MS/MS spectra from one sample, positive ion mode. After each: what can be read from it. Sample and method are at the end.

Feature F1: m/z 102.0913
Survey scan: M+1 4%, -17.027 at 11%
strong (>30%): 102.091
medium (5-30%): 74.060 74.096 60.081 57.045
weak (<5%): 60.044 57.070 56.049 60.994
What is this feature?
Ion formula C5H12NO+; adduct and structure open. Retention 23.2 min. CE 40.
Peaks:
  m/z 56.049 C3H6N+ (C2H6O lost)
  m/z 57.070 C4H9+ (CH3NO lost)
  m/z 60.044 C2H6NO+ (C3H6 lost)
  m/z 60.081 C3H10N+ (C2H2O lost)
  m/z 74.060 C3H8NO+ (C2H4 lost)
  m/z 74.096 C4H12N+ (CO lost)
  m/z 102.091 C5H12NO+ (precursor)

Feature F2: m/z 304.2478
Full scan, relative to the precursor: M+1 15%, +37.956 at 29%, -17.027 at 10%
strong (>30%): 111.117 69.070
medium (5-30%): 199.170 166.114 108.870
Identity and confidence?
Ion formula C16H34NO4+; adduct and structure open. Retention 23.2 min. CE 40.
Chance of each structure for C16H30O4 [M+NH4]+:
  2,2,4-Trimethyl-1,3-pentadienol diisobutyrate, CC(C)C(=O)OCC(C)(C)C(OC(=O)C(C)C)C(C)C 0.48
  2,4,4-trimethylpentane-1,3-diyl bis(2-methylpropanoate), CC(C)C(=O)OCC(C)C(OC(=O)C(C)C)C(C)(C)C 0.04
  not listed 0.48
Peaks:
  m/z 69.070 C5H9+
  m/z 111.117 C8H15+ (C8H19NO4 lost)
  m/z 199.170 C12H23O2+ (C4H11NO2 lost)

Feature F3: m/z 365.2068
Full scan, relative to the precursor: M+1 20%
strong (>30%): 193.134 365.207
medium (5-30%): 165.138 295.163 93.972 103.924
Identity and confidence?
Not annotated. Retention 23.2 min. CE 40.

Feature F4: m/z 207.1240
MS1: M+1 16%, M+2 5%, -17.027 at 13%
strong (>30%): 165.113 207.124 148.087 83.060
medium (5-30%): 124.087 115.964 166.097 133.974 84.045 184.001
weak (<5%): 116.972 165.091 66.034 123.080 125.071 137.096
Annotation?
Ion formula C10H15N4O+; adduct and structure open. Retention 23.2 min. CE 40.
Peaks:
  m/z 83.060 C4H7N2+ (C6H8N2O lost)
  m/z 84.045 C4H6NO+ (C6H9N3 lost)
  m/z 124.087 C6H10N3+ (C4H5NO lost)
  m/z 148.087 C8H10N3+ (C2H5NO lost)
  m/z 165.113 C8H13N4+ (C2H2O lost)
  m/z 166.097 C8H12N3O+ (C2H3N lost)
  m/z 207.124 C10H15N4O+ (precursor)

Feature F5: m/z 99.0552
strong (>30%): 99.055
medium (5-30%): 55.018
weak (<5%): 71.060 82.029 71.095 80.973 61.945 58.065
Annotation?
Ion formula C4H7N2O+; adduct and structure open. Retention 23.2 min. CE 40.
Peaks:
  m/z 55.018 C3H3O+ (CH4N2 lost)
  m/z 71.060 C3H7N2+ (CO lost)
  m/z 82.029 C4H4NO+ (NH3 lost)
  m/z 99.055 C4H7N2O+ (precursor)

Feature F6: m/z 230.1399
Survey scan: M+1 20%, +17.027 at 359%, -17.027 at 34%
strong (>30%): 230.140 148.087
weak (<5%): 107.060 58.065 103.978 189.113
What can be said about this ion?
Ion formula C12H16N5+; adduct and structure open. Retention 23.2 min. CE 40.
Peaks:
  m/z 58.065 C3H8N+ (C9H8N4 lost)
  m/z 107.060 C6H7N2+ (C6H9N3 lost)
  m/z 148.087 C8H10N3+ (C4H6N2 lost)
  m/z 189.113 C10H13N4+ (C2H3N lost)
  m/z 230.140 C12H16N5+ (precursor)

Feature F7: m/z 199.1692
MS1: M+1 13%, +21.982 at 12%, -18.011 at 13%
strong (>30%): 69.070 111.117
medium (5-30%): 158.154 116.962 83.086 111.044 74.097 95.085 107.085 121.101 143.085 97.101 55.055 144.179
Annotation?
Ion formula C12H23O2+; adduct and structure open. Retention 23.2 min. CE 40.
Peaks:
  m/z 55.055 C4H7+ (C8H16O2 lost)
  m/z 69.070 C5H9+ (C7H14O2 lost)
  m/z 83.086 C6H11+ (C6H12O2 lost)
  m/z 95.085 C7H11+ (C5H12O2 lost)
  m/z 97.101 C7H13+ (C5H10O2 lost)
  m/z 107.085 C8H11+ (C4H12O2 lost)
  m/z 111.117 C8H15+ (C4H8O2 lost)
  m/z 121.101 C9H13+ (C3H10O2 lost)

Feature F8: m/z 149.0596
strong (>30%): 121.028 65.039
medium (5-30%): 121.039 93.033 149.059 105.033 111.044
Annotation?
Ion formula C9H9O2+; adduct and structure open. Retention 23.2 min. CE 40.
Chance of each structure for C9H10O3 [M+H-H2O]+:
  Ethyl salicylate, CCOC(=O)c1ccccc1O 0.20
  2-Ethoxybenzoic acid, CCOc1ccccc1C(=O)O 0.03
  not listed 0.77
Peaks:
  m/z 65.039 C5H5+ (C4H4O2 lost)
  m/z 93.033 C6H5O+ (C3H4O lost)
  m/z 105.033 C7H5O+ (C2H4O lost)
  m/z 111.044 C6H7O2+ (C3H2 lost)
  m/z 121.028 C7H5O2+ (C2H4 lost)
  m/z 149.059 C9H9O2+ (precursor)

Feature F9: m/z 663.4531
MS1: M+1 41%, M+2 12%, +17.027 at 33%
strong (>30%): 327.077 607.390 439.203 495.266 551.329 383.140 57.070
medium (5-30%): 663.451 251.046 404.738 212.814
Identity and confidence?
Not annotated. Retention 23.2 min. CE 40.

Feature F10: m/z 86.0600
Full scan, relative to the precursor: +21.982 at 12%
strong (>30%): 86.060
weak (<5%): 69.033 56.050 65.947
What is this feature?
Ion formula C4H8NO+; adduct and structure open. Retention 23.3 min. CE 40.
Peaks:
  m/z 56.050 C3H6N+ (CH2O lost)
  m/z 69.033 C4H5O+ (NH3 lost)
  m/z 86.060 C4H8NO+ (precursor)

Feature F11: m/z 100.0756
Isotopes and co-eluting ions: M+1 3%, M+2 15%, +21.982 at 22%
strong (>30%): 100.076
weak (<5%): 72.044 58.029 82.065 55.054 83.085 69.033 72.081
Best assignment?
Ion formula C5H10NO+; adduct and structure open. Retention 23.3 min. CE 40.
Peaks:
  m/z 55.054 C4H7+ (CH3NO lost)
  m/z 58.029 C2H4NO+ (C3H6 lost)
  m/z 69.033 C4H5O+ (CH5N lost)
  m/z 72.044 C3H6NO+ (C2H4 lost)
  m/z 72.081 C4H10N+ (CO lost)
  m/z 82.065 C5H8N+ (H2O lost)
  m/z 100.076 C5H10NO+ (precursor)

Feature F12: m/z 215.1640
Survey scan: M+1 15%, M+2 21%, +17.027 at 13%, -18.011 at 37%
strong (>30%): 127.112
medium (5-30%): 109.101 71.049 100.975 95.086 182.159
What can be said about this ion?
Ion formula C12H23O3+; adduct and structure open. Retention 23.3 min. CE 40.
Peaks:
  m/z 71.049 C4H7O+ (C8H16O2 lost)
  m/z 95.086 C7H11+ (C5H12O3 lost)
  m/z 109.101 C8H13+ (C4H10O3 lost)
  m/z 127.112 C8H15O+ (C4H8O2 lost)

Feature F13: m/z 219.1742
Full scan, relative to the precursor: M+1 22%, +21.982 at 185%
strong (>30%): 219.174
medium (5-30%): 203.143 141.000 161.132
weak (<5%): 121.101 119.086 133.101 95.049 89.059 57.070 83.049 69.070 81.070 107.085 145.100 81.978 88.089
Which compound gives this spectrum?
Ion formula C15H23O+; adduct and structure open. Retention 23.3 min. CE 40.
Peaks:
  m/z 57.070 C4H9+ (C11H14O lost)
  m/z 69.070 C5H9+ (C10H14O lost)
  m/z 81.070 C6H9+ (C9H14O lost)
  m/z 83.049 C5H7O+ (C10H16 lost)
  m/z 95.049 C6H7O+ (C9H16 lost)
  m/z 107.085 C8H11+ (C7H12O lost)
  m/z 119.086 C9H11+ (C6H12O lost)
  m/z 121.101 C9H13+ (C6H10O lost)
  m/z 133.101 C10H13+ (C5H10O lost)
  m/z 161.132 C12H17+ (C3H6O lost)
  m/z 203.143 C14H19O+ (CH4 lost)
  m/z 219.174 C15H23O+ (precursor)

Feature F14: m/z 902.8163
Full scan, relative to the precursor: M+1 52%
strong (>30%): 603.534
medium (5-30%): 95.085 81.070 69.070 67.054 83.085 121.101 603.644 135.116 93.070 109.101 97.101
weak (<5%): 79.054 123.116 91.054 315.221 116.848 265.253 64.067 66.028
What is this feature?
triacylglycerol; TG 54:3; C57H104O6; [M+NH4]+. Retention 23.3 min. CE 40.
Peaks:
  m/z 67.054 C5H7+
  m/z 69.070 C5H9+
  m/z 79.054 C6H7+
  m/z 81.070 C6H9+
  m/z 83.085 C6H11+
  m/z 93.070 C7H9+
  m/z 95.085 C7H11+
  m/z 97.101 C7H13+
  m/z 109.101 C8H13+
  m/z 121.101 C9H13+
  m/z 135.116 C10H15+
  m/z 603.534 C39H71O4+
  m/z 603.644 C42H83O+

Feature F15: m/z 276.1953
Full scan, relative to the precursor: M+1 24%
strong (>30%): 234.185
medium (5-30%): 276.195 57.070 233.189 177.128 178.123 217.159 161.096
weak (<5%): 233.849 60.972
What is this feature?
Ion formula C17H26NO2+; adduct and structure open. Retention 23.3 min. CE 40.
Chance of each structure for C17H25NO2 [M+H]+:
  CC(C)(C)c1cc(C2CC(=O)N2)cc(C(C)(C)C)c1O (in silico) 0.10
  3-(3,5-ditert-butyl-2-hydroxyphenyl)prop-2-enamide, CC(C)(C)c1cc(C=CC(N)=O)c(O)c(C(C)(C)C)c1 0.03
  not listed 0.87
Peaks:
  m/z 57.070 C4H9+
  m/z 161.096 C11H13O+ (C6H13NO lost)
  m/z 177.128 C12H17O+ (C5H9NO lost)
  m/z 178.123 C11H16NO+ (C6H10O lost)
  m/z 217.159 C15H21O+ (C2H5NO lost)
  m/z 233.189 C16H25O+ (HNCO lost)
  m/z 234.185 C15H24NO+ (C2H2O lost)
  m/z 276.195 C17H26NO2+ (precursor)

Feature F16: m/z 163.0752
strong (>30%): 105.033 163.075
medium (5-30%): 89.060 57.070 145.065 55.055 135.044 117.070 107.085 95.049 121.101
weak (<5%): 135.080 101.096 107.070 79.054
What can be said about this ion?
Ion formula C10H11O2+; adduct and structure open. Retention 23.3 min. CE 40.
Chance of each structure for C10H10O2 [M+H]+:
  Benzoylacetone, CC(=O)CC(=O)c1ccccc1 0.18
  not listed 0.82
Peaks:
  m/z 55.055 C4H7+ (C6H4O2 lost)
  m/z 95.049 C6H7O+ (C4H4O lost)
  m/z 105.033 C7H5O+ (C3H6O lost)
  m/z 107.085 C8H11+ (C2O2 lost)
  m/z 117.070 C9H9+ (CH2O2 lost)
  m/z 135.044 C8H7O2+ (C2H4 lost)
  m/z 145.065 C10H9O+ (H2O lost)
  m/z 163.075 C10H11O2+ (precursor)

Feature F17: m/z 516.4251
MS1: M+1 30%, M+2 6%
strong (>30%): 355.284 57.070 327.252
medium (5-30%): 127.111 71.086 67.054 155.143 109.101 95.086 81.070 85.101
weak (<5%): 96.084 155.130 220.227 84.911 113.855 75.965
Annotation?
C29H58NO6+; most likely C29H54O6 as [M+NH4]+. No structure assigned. Retention 23.3 min. CE 40.
Peaks:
  m/z 57.070 C4H9+
  m/z 67.054 C5H7+
  m/z 71.086 C5H11+
  m/z 81.070 C6H9+
  m/z 85.101 C6H13+
  m/z 95.086 C7H11+
  m/z 109.101 C8H13+
  m/z 127.111 C8H15O+
  m/z 155.143 C10H19O+
  m/z 327.252 C19H35O4+ (C10H23NO2 lost)
  m/z 355.284 C21H39O4+ (C8H19NO2 lost)

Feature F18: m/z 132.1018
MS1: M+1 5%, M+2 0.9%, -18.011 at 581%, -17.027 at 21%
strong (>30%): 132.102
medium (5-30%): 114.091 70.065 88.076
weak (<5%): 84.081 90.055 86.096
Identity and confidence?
C6H13NO2, [M+H]+: 4-(2-Hydroxyethyl)morpholine or an isomer (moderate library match). OCCN1CCOCC1. Retention 23.3 min. CE 40.
Peaks:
  m/z 70.065 C4H8N+ (C2H6O2 lost)
  m/z 84.081 C5H10N+ (CH4O2 lost)
  m/z 86.096 C5H12N+ (CH2O2 lost)
  m/z 88.076 C4H10NO+ (C2H4O lost)
  m/z 114.091 C6H12NO+ (H2O lost)
  m/z 132.102 C6H14NO2+ (precursor)

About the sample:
Acquired on: Thermo Q Exactive HF-X Orbitrap
Method: data-dependent MS/MS, positive mode
Run type: pooled QC
Sample: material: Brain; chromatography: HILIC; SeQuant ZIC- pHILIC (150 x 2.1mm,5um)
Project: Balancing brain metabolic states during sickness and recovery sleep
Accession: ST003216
